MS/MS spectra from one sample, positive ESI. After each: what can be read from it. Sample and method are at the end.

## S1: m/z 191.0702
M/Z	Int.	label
77.0391	23	C6H5+
79.0548	28	C6H7+
91.0547	27	C7H7+
95.0495	41	C6H7O+
103.0545	60	C8H7+
119.0856	75	C9H11+
131.0491	193	C9H7O+
132.0569	32
135.0804	28	C9H11O+
149.0595	23	C9H9O2+
159.0439	1000	C10H7O2+
191.0700	775	C11H11O3+ (precursor)
-> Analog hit: Sinapyl alcohol | COc1cc(C=CCO)cc(OC)c1O | [M+H-H2O]+ | delta -2.0157 | -H2. Ion formula C11H11O3+. The formula is firmer than the structure. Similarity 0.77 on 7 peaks. Retention 4.9 min.

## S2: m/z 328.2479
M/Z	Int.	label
79.0548	208	C6H7+
81.0704	123	C6H9+
83.0495	28
83.0860	181	C6H11+
91.0546	101	C7H7+
93.0703	100	C7H9+
95.0859	83	C7H11+
97.1015	776	C7H13+
105.0702	159	C8H9+
107.0858	1000	C8H11+
109.1014	36
111.0806	38
117.0702	35
119.0856	92	C9H11+
121.1012	49	C9H13+
125.0961	919	C8H13O+
131.0855	57	C10H11+
133.1011	166	C10H13+
135.0804	100	C9H11O+
135.1166	46	C10H15+
143.1066	52	C8H15O2+
145.1010	153	C11H13+
147.1167	136	C11H15+
149.0959	71	C10H13O+
153.0907	86	C9H13O2+
159.1166	68	C12H15+
161.1325	40
163.1118	31
171.1015	446	C9H15O3+
173.1319	41	C13H17+
181.1220	42	C11H17O2+
189.1119	781	C9H17O4+
239.1790	67	C18H23+
257.1895	137	C18H25O+
275.2001	964	C18H27O2+
293.2097	47
-> Composition C18H34NO4+; not identified further. Retention 4.9 min.

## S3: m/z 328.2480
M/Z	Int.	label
79.0548	401	C6H7+
81.0704	311	C6H9+
83.0860	192	C6H11+
91.0546	270	C7H7+
93.0702	418	C7H9+
95.0496	125	C6H7O+
95.0858	268	C7H11+
97.0653	92	C6H9O+
97.1014	727	C7H13+
105.0699	319	C8H9+
107.0858	898	C8H11+
109.1011	216	C8H13+
117.0699	81	C9H9+
119.0855	299	C9H11+
121.1014	172	C9H13+
125.0962	765	C8H13O+
131.0854	136	C10H11+
133.1007	287	C10H13+
135.0804	119	C9H11O+
135.1169	88	C10H15+
137.0961	91	C9H13O+
145.1013	185	C11H13+
147.1167	215	C11H15+
149.0961	145	C10H13O+
153.0910	116	C9H13O2+
155.1069	90	C9H15O2+
157.1012	63	C12H13+
159.1169	137	C12H15+
161.1323	98	C12H17+
163.1112	71	C11H15O+
171.1017	298	C9H15O3+
171.1150	77
189.1121	556	C9H17O4+
239.1792	78	C18H23+
257.1901	189	C18H25O+
275.2002	1000	C18H27O2+
-> C18H34NO4+; most likely C18H30O4 as [M+NH4]+. No structure assigned. Retention 5.0 min.

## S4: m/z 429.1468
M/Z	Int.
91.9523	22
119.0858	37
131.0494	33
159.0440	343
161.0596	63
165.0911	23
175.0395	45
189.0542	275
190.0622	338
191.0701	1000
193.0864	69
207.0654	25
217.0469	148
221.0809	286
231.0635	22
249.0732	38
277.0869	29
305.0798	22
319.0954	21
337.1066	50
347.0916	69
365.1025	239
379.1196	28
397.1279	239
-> No annotation. Retention 5.0 min.

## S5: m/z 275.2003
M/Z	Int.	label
79.0547	77	C6H7+
81.0704	97	C6H9+
83.0858	41	C6H11+
84.9601	52
91.0546	300	C7H7+
93.0702	94	C7H9+
95.0857	77	C7H11+
105.0702	387	C8H9+
107.0856	130	C8H11+
109.1012	55	C8H13+
117.0701	46	C9H9+
119.0856	332	C9H11+
121.1012	54	C9H13+
131.0855	104	C10H11+
133.1012	300	C10H13+
135.1164	34	C10H15+
143.0853	33	C11H11+
145.1013	205	C11H13+
147.1168	332	C11H15+
149.0965	45	C10H13O+
155.0849	35
157.1005	38	C12H13+
159.1165	184	C12H15+
161.1320	77	C12H17+
163.1125	28	C11H15O+
169.1004	42
171.1167	56	C13H15+
173.1327	56	C13H17+
191.0694	31
192.9414	30
197.1315	40
210.9508	198
239.1792	67	C18H23+
243.7540	30
257.1900	107	C18H25O+
275.2002	1000	C18H27O2+ (precursor)
-> Composition C18H27O2+; not identified further. Likely class: Fatty Acyls. Retention 5.0 min.

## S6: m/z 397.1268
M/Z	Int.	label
91.0549	21
95.0498	21
103.0549	24
119.0856	33
131.0489	30
159.0439	430	C10H7O2+
175.0397	43	C10H7O3+
189.0545	214	C11H9O3+
190.0626	47
191.0700	1000	C11H11O3+
223.0943	32
310.2655	27
362.1888	20
365.1009	121
379.3135	127
397.1255	126	C22H21O7+ (precursor)
-> Composition C22H21O7+; not identified further. Retention 5.0 min.

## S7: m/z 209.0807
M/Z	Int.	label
84.9602	113
91.0546	31
93.0702	58	C7H9+
103.0544	25
105.0701	36
107.0493	57	C7H7O+
121.0648	239	C8H9O+
125.9864	24
131.0491	228	C9H7O+
133.0647	49	C9H9O+
134.0361	54
135.0439	202	C8H7O2+
148.0518	32
149.0595	798	C9H9O2+
159.0438	117	C10H7O2+
177.0544	1000	C10H9O3+
191.0700	89	C11H11O3+
195.0650	514	C10H11O4+
209.0806	229	C11H13O4+ (precursor)
-> Composition C11H13O4+; not identified further. Retention 5.0 min.

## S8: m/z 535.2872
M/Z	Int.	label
123.1170	26	C9H15+
131.0854	20	C10H11+
251.1248	222	C12H20NaO4+
280.7236	24
290.2138	21
299.2129	23
307.1508	115	C15H24NaO5+
535.2871	1000	C27H44NaO9+ (precursor)
-> Composition C27H44NaO9+; not identified further. Retention 4.9 min.

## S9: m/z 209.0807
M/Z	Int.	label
84.9602	112
91.0546	26
93.0703	64	C7H9+
103.0545	24
105.0701	39
107.0494	55	C7H7O+
121.0649	238	C8H9O+
125.9864	21
131.0491	233	C9H7O+
133.0647	53	C9H9O+
134.0362	55
135.0440	195	C8H7O2+
148.0517	35
149.0596	815	C9H9O2+
159.0439	121	C10H7O2+
177.0544	1000	C10H9O3+
191.0701	105	C11H11O3+
195.0650	504	C10H11O4+
209.0806	236	C11H13O4+ (precursor)
-> Composition C11H13O4+; not identified further. Retention 4.9 min.

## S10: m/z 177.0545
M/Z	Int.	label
79.0548	25
91.0547	191	C7H7+
93.0703	477	C7H9+
95.0495	76	C6H7O+
103.0546	38
105.0702	64	C8H9+
107.0496	28
121.0649	320	C8H9O+
128.9507	45
131.0492	96	C9H7O+
135.0440	36
149.0596	1000	C9H9O2+
159.0440	46	C10H7O2+
177.0544	482	C10H9O3+ (precursor)
-> Composition C10H9O3+; not identified further. Likely class: Benzofurans. Retention 5.0 min.

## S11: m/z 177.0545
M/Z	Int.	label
91.0547	196	C7H7+
93.0703	476	C7H9+
95.0495	65	C6H7O+
103.0546	38
105.0703	67	C8H9+
107.0493	31
121.0649	308	C8H9O+
128.9508	47
131.0489	83	C9H7O+
134.0361	20
135.0441	31
135.9453	20
149.0596	1000	C9H9O2+
159.0437	47	C10H7O2+
177.0545	450	C10H9O3+ (precursor)
-> Composition C10H9O3+; not identified further. Likely class: Benzofurans. Retention 4.9 min.

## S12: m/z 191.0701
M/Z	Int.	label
77.0392	22	C6H5+
79.0548	33	C6H7+
91.0546	28	C7H7+
95.0495	40	C6H7O+
103.0545	54	C8H7+
119.0856	62	C9H11+
131.0491	204	C9H7O+
132.0569	30
135.0803	24	C9H11O+
149.0596	23	C9H9O2+
159.0439	1000	C10H7O2+
191.0701	747	C11H11O3+ (precursor)
-> Level 3: related to the [M+H-H2O]+ ion of Sinapyl alcohol, COc1cc(C=CCO)cc(OC)c1O, with -H2 (-2.0157 Da). That gives C11H11O3+. The formula is firmer than the structure. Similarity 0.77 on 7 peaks. Possibly an in-source product of S6. Retention 5.0 min.

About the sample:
Source: Stachytarpheta cayennensis
Acquired on: Q Exactive
Extract: methanol-water (4:1)
Latitude and longitude as deposited: 21.64 N, 158.06 W
Material: plant
Method: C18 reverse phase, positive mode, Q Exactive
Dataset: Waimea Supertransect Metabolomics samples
